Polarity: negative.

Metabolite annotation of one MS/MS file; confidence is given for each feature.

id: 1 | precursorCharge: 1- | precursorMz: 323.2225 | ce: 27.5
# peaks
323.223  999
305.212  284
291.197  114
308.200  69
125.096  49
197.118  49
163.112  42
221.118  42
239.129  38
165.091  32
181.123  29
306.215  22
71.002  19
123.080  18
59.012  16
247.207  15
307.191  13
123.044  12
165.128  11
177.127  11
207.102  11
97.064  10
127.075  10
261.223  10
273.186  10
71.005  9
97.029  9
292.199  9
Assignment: C19H31O4-; most likely C19H32O4 as [M-H]-. No structure assigned.
Peaks:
- m/z 323.223 C19H31O4- (precursor)
- m/z 308.200 C18H28O4-•
- m/z 307.191 C18H27O4- (CH4 lost)
- m/z 305.212 C19H29O3- (H2O lost)
- m/z 291.197 C18H27O3- (CH4O lost)
- m/z 247.207 C17H27O- (C2H4O3 lost)
- m/z 239.129 C13H19O4- (C6H12 lost)
- m/z 221.118 C13H17O3-
- m/z 197.118 C11H17O3-
- m/z 181.123 C11H17O2-
- m/z 165.091 C10H13O2-
- m/z 163.112 C11H15O-
- m/z 123.044 C7H7O2-

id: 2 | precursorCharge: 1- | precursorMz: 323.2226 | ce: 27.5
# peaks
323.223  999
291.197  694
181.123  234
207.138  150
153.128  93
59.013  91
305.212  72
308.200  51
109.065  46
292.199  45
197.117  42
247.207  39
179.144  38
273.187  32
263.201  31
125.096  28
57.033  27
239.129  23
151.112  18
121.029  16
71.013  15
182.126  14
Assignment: C19H31O4-; most likely C19H32O4 as [M-H]-. No structure assigned.
Peaks:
- m/z 323.223 C19H31O4- (precursor)
- m/z 305.212 C19H29O3- (H2O lost)
- m/z 291.197 C18H27O3- (CH4O lost)
- m/z 273.187 C18H25O2- (CH6O2 lost)
- m/z 263.201 C17H27O2- (C2H4O2 lost)
- m/z 247.207 C17H27O- (C2H4O3 lost)
- m/z 207.138 C13H19O2-
- m/z 181.123 C11H17O2-
- m/z 179.144 C12H19O-
- m/z 153.128 C10H17O-
- m/z 125.096 C8H13O-

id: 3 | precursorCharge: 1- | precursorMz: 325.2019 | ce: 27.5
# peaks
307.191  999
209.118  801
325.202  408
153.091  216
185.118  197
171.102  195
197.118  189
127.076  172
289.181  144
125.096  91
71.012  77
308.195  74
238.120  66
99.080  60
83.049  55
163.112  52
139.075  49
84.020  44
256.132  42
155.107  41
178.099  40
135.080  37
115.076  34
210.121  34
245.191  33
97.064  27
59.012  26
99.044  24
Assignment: C18H29O5-; most likely C18H30O5 as [M-H]-. No structure assigned.
Peaks:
- m/z 325.202 C18H29O5- (precursor)
- m/z 307.191 C18H27O4- (H2O lost)
- m/z 289.181 C18H25O3- (2 H2O lost)
- m/z 209.118 C12H17O3-
- m/z 197.118 C11H17O3-
- m/z 185.118 C10H17O3-
- m/z 171.102 C9H15O3-
- m/z 163.112 C11H15O-
- m/z 127.076 C7H11O2-

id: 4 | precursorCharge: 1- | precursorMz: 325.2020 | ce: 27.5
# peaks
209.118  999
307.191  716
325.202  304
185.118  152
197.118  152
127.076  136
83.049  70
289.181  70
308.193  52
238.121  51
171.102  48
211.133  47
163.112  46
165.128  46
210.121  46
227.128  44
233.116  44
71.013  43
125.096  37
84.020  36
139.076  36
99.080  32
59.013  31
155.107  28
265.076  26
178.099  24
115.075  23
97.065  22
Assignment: C18H29O5-; most likely C18H30O5 as [M-H]-. No structure assigned.
Peaks:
- m/z 325.202 C18H29O5- (precursor)
- m/z 307.191 C18H27O4- (H2O lost)
- m/z 289.181 C18H25O3- (2 H2O lost)
- m/z 227.128 C12H19O4- (C6H10O lost)
- m/z 211.133 C12H19O3-
- m/z 209.118 C12H17O3-
- m/z 197.118 C11H17O3-
- m/z 185.118 C10H17O3-
- m/z 171.102 C9H15O3-
- m/z 165.128 C11H17O-
- m/z 127.076 C7H11O2-

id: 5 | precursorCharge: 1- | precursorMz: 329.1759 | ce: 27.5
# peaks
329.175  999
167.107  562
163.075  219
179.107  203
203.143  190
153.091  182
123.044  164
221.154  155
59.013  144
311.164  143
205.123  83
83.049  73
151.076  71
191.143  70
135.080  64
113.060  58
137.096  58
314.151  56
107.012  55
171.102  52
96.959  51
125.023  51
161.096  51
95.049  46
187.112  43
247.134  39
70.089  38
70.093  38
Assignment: Ion formula C20H25O4-; adduct and structure open.
Peaks:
- m/z 329.175 C20H25O4- (precursor)
- m/z 311.164 C20H23O3- (H2O lost)
- m/z 247.134 C15H19O3- (C5H6O lost)
- m/z 221.154 C14H21O2-
- m/z 205.123 C13H17O2-
- m/z 203.143 C14H19O-
- m/z 191.143 C13H19O-
- m/z 187.112 C13H15O-
- m/z 171.102 C9H15O3-
- m/z 167.107 C10H15O2-
- m/z 153.091 C9H13O2-
- m/z 151.076 C9H11O2-
- m/z 123.044 C7H7O2-

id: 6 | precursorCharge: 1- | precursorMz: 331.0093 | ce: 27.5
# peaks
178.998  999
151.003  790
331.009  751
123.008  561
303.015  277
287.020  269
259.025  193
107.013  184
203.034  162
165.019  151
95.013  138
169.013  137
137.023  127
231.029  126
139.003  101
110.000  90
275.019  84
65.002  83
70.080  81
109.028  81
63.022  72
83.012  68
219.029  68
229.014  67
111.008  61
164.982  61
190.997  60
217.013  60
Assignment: Ion formula C15H7O9-; adduct and structure open.
Peaks:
- m/z 331.009 C15H7O9- (precursor)
- m/z 275.019 C13H7O7- (C2O2 lost)
- m/z 259.025 C13H7O6- (C2O3 lost)
- m/z 231.029 C12H7O5- (C3O4 lost)

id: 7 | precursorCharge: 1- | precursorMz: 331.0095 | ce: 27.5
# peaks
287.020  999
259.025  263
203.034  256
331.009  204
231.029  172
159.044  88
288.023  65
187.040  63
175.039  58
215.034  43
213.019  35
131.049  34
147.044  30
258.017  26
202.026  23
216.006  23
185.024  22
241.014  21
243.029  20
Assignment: C15H7O9-; most likely C15H8O9 as [M-H]-. No structure assigned.
Peaks:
- m/z 331.009 C15H7O9- (precursor)
- m/z 259.025 C13H7O6- (C2O3 lost)
- m/z 231.029 C12H7O5- (C3O4 lost)
- m/z 215.034 C12H7O4-

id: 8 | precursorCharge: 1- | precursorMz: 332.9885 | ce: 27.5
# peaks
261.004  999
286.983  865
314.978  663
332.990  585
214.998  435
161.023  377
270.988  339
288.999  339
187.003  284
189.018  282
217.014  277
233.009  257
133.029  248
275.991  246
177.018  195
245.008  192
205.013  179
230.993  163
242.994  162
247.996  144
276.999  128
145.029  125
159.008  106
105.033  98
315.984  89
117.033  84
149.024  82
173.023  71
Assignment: Ion formula C14H5O10-; adduct and structure open.

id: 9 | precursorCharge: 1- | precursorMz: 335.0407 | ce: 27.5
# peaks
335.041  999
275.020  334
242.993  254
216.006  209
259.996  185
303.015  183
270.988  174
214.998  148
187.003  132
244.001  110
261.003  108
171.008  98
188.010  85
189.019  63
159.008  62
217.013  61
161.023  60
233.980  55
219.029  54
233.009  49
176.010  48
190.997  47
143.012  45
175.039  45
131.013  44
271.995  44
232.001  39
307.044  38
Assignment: Ion formula C15H11O9-; adduct and structure open.
Peaks:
- m/z 335.041 C15H11O9- (precursor)
- m/z 275.020 C13H7O7- (C2H4O2 lost)
- m/z 219.029 C11H7O5-
- m/z 175.039 C10H7O3-

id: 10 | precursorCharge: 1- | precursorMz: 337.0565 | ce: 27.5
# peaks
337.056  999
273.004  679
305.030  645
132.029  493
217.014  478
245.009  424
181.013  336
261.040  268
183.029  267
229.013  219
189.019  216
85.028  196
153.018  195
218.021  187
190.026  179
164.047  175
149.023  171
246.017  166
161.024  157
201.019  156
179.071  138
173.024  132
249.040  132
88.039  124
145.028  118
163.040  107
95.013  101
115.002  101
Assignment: Ion formula C15H13O9-; adduct and structure open.
Peaks:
- m/z 337.056 C15H13O9- (precursor)
- m/z 305.030 C14H9O8- (CH4O lost)
- m/z 261.040 C13H9O6- (C2H4O3 lost)
- m/z 249.040 C12H9O6- (C3H4O3 lost)
- m/z 218.021 C11H6O5-•
- m/z 183.029 C8H7O5-
- m/z 181.013 C8H5O5-
- m/z 164.047 C9H8O3-•
- m/z 163.040 C9H7O3-
- m/z 161.024 C9H5O3-
- m/z 153.018 C7H5O4-

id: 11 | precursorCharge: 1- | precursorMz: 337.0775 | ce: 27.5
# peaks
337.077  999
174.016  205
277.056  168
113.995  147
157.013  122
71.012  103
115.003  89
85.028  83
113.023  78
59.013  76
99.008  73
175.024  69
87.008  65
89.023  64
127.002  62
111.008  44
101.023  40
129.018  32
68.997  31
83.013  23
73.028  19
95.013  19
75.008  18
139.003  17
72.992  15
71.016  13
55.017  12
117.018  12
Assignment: Level 2: ascorbyl glucoside | C12H18O11 | [M-H]- | O=C1OC(C(O)CO)C(O)=C1OC1OC(CO)C(O)C(O)C1O Stereochemistry is not determined. Class: Lipids and lipid-like molecules > Fatty Acyls.
Peaks:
- m/z 337.077 C12H17O11- (precursor)
- m/z 277.056 C10H13O9- (C2H4O2 lost)
- m/z 174.016 C6H6O6-•
- m/z 157.013 C6H5O5-
- m/z 129.018 C5H5O4-

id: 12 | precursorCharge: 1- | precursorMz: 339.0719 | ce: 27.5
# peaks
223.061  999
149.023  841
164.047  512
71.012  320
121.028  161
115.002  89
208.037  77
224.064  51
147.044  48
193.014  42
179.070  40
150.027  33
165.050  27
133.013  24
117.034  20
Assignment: Level 2: Sinapoyl malate | C15H16O9 | [M-H]- | COc1cc(C=CC(=O)OC(CC(=O)O)C(=O)O)cc(OC)c1O. Compound class: Phenylpropanoids and polyketides > Cinnamic acids and derivatives.
Peaks:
- m/z 223.061 C11H11O5-
- m/z 193.014 C9H5O5-

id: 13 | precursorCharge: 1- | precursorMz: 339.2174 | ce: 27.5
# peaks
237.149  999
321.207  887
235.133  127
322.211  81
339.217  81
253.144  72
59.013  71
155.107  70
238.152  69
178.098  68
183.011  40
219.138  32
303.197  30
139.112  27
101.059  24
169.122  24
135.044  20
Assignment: C19H31O5-; most likely C19H32O5 as [M-H]-. No structure assigned.
Peaks:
- m/z 339.217 C19H31O5- (precursor)
- m/z 321.207 C19H29O4- (H2O lost)
- m/z 253.144 C14H21O4- (C5H10O lost)
- m/z 237.149 C14H21O3-
- m/z 235.133 C14H19O3-
- m/z 155.107 C9H15O2-

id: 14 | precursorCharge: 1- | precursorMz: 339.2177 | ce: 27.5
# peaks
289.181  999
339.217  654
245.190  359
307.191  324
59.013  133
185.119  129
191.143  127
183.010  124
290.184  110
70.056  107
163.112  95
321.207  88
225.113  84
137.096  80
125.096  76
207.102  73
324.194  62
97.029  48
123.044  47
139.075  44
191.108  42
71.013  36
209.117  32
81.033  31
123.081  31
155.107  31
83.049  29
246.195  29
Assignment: C19H31O5-; most likely C19H32O5 as [M-H]-. No structure assigned. Likely class: Fatty Acyls.
Possible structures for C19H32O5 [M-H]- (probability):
- CCCCCC(C=CC1C(O)CC(=O)C1CCCCC(=O)O)OC: 7%
- CCC=CCC(O)C=CC(=O)C(CCCCCCCC(=O)O)OC (in silico): 3%
- not listed: 90%
Peaks:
- m/z 339.217 C19H31O5- (precursor)
- m/z 321.207 C19H29O4- (H2O lost)
- m/z 307.191 C18H27O4- (CH4O lost)
- m/z 289.181 C18H25O3- (CH6O2 lost)
- m/z 245.190 C17H25O- (C2H6O4 lost)
- m/z 225.113 C12H17O4-
- m/z 207.102 C12H15O3-
- m/z 191.108 C12H15O2-
- m/z 185.119 C10H17O3-
- m/z 137.096 C9H13O-
- m/z 123.044 C7H7O2-

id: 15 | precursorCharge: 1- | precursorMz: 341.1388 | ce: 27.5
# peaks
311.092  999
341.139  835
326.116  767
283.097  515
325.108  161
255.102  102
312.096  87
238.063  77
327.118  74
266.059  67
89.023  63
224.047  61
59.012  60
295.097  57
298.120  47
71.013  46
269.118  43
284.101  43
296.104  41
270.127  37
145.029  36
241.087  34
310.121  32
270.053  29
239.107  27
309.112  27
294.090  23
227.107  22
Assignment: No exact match. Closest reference: 3-(3,4-dimethoxyphenyl)-6-hydroxy-4-methyl-2H-chromen-2-one, COc1ccc(-c2c(C)c3cc(O)ccc3oc2=O)cc1OC ([M-H]- 311.0925), shifted by +30.0470 (+C2H6). That gives C20H22O5 ([M-H]-). The formula is firmer than the structure.
Peaks:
- m/z 341.139 C20H21O5- (precursor)
- m/z 326.116 C19H18O5-•
- m/z 325.108 C19H17O5- (CH4 lost)
- m/z 311.092 C18H15O5- (C2H6 lost)
- m/z 309.112 C19H17O4- (CH4O lost)
- m/z 295.097 C18H15O4- (C2H6O lost)
- m/z 283.097 C17H15O4- (C3H6O lost)
- m/z 269.118 C17H17O3- (C3H4O2 lost)
- m/z 255.102 C16H15O3- (C4H6O2 lost)
- m/z 239.107 C16H15O2-

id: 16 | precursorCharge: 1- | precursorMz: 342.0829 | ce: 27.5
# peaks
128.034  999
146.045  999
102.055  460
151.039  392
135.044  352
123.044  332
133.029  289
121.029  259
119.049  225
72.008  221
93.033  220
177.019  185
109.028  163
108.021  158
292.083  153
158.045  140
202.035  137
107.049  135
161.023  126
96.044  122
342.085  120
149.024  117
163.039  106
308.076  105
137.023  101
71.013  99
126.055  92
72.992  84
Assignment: C14H16NO9-; most likely C14H17NO9 as [M-H]-. No structure assigned. Likely class: Carboxylic acids and derivatives.
Possible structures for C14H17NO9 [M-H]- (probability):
- O=C(O)CCC(NC(=O)C(O)C(OO)c1ccc(O)cc1)C(=O)O (in silico): 12%
- not listed: 88%
Peaks:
- m/z 342.085 C14H16NO9- (precursor)
- m/z 202.035 C7H8NO6-
- m/z 177.019 C9H5O4-
- m/z 163.039 C9H7O3-
- m/z 149.024 C8H5O3-
- m/z 146.045 C5H8NO4-
- m/z 137.023 C7H5O3-
- m/z 135.044 C8H7O2-
- m/z 128.034 C5H6NO3-
- m/z 126.055 C6H8NO2-
- m/z 123.044 C7H7O2-
- m/z 121.029 C7H5O2-

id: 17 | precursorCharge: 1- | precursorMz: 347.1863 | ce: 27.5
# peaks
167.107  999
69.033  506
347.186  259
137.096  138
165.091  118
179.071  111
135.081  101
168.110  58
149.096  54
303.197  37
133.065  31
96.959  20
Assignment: Ion formula C20H27O5-; adduct and structure open.
Possible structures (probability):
- CC(C)=CC1C(C(=O)OC2CC(=O)C(CC=C(O)CO)=C2C)C1(C)C as [M-H]-: 8%
- Allethrin, C=CCC1=C(C)C(OC(=O)C2C(C=C(C)C)C2(C)C)CC1=O as [M+HCOO]-: 8%
- not listed: 84%
Peaks:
- m/z 347.186 C20H27O5- (precursor)
- m/z 179.071 C10H11O3-
- m/z 167.107 C10H15O2-
- m/z 165.091 C10H13O2-
- m/z 149.096 C10H13O-
- m/z 135.081 C9H11O-

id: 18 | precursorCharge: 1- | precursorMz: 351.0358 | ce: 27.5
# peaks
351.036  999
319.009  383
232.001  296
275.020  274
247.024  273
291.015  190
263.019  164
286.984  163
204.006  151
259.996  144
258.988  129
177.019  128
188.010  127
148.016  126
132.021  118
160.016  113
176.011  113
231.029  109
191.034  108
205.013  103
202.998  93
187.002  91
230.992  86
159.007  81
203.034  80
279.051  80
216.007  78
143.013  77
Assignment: Ion formula C15H11O10-; adduct and structure open.
Peaks:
- m/z 351.036 C15H11O10- (precursor)
- m/z 291.015 C13H7O8- (C2H4O2 lost)
- m/z 279.051 C13H11O7- (C2O3 lost)
- m/z 275.020 C13H7O7- (C2H4O3 lost)
- m/z 263.019 C12H7O7- (C3H4O3 lost)
- m/z 247.024 C12H7O6-
- m/z 191.034 C10H7O4-
- m/z 177.019 C9H5O4-

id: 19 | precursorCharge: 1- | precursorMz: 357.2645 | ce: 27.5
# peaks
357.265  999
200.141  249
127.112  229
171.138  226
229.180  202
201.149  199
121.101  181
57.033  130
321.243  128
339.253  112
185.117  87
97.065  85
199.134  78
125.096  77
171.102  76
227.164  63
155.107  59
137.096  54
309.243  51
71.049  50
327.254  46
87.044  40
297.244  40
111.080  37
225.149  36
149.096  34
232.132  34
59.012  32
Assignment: Ion formula C20H37O5-; adduct and structure open.
Peaks:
- m/z 357.265 C20H37O5- (precursor)
- m/z 339.253 C20H35O4- (H2O lost)
- m/z 327.254 C19H35O4- (CH2O lost)
- m/z 321.243 C20H33O3- (2 H2O lost)
- m/z 309.243 C19H33O3- (CH4O2 lost)
- m/z 297.244 C18H33O3- (C2H4O2 lost)
- m/z 229.180 C13H25O3-
- m/z 225.149 C13H21O3-
- m/z 201.149 C11H21O3-
- m/z 199.134 C11H19O3-
- m/z 185.117 C10H17O3-
- m/z 171.138 C10H19O2-
- m/z 171.102 C9H15O3-
- m/z 155.107 C9H15O2-
- m/z 149.096 C10H13O-

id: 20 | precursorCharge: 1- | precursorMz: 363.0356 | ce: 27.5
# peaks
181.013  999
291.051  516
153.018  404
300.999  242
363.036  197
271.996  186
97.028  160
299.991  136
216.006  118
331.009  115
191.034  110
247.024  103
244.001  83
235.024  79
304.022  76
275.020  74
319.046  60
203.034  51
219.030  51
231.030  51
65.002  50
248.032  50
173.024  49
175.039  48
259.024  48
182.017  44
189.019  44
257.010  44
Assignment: Ion formula C16H11O10-; adduct and structure open.
Peaks:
- m/z 363.036 C16H11O10- (precursor)
- m/z 319.046 C15H11O8- (CO2 lost)
- m/z 291.051 C14H11O7- (C2O3 lost)
- m/z 275.020 C13H7O7- (C3H4O3 lost)
- m/z 259.024 C13H7O6-
- m/z 247.024 C12H7O6-
- m/z 235.024 C11H7O6-
- m/z 231.030 C12H7O5-
- m/z 219.030 C11H7O5-
- m/z 203.034 C11H7O4-
- m/z 181.013 C8H5O5-
- m/z 175.039 C10H7O3-

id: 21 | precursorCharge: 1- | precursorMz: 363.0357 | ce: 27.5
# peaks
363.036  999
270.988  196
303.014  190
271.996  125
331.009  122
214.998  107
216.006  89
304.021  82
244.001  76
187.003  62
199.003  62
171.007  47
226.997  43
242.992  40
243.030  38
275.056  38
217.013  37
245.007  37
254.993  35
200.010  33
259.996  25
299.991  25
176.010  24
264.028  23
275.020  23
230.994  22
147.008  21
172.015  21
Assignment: Ion formula C16H11O10-; adduct and structure open.
Peaks:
- m/z 363.036 C16H11O10- (precursor)
- m/z 275.056 C14H11O6- (C2O4 lost)
- m/z 275.020 C13H7O7- (C3H4O3 lost)
- m/z 264.028 C12H8O7-•
- m/z 243.030 C13H7O5-

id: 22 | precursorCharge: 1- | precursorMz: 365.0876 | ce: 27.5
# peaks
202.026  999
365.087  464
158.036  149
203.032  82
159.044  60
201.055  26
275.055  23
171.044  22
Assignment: C17H18O9, seen as [M-H]-. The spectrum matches 1-hydroxy-4-[(2S,3R,4S,5S,6R)-3,4,5-trihydroxy-6-(hydroxymethyl)oxan-2-yl]oxynaphthalene-2-carboxylic acid, O=C(O)c1cc(OC2OC(CO)C(O)C(O)C2O)c2ccccc2c1O (MSI level 2). Isomers are not excluded. Class: Organic oxygen compounds / Organooxygen compounds.
Peaks:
- m/z 365.087 C17H17O9- (precursor)
- m/z 202.026 C11H6O4-•
- m/z 201.055 C12H9O3-
- m/z 159.044 C10H7O2-
- m/z 158.036 C10H6O2-•
